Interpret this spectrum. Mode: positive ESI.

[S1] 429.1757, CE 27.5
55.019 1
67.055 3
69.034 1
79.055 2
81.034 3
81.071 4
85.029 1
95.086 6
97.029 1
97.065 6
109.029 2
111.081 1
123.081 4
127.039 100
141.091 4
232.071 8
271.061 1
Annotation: Ion formula probably C20H29O10+.
Assigned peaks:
141.091 C8H13O2+
127.039 C6H7O3+
123.081 C8H11O+
97.065 C6H9O+
95.086 C7H11+
81.071 C6H9+

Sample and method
Source given for the study: Punica granatum
Acquired on: Q Exactive
Dataset: Reference metabolome of Punica granatum, several tissues, redundant spectra removed
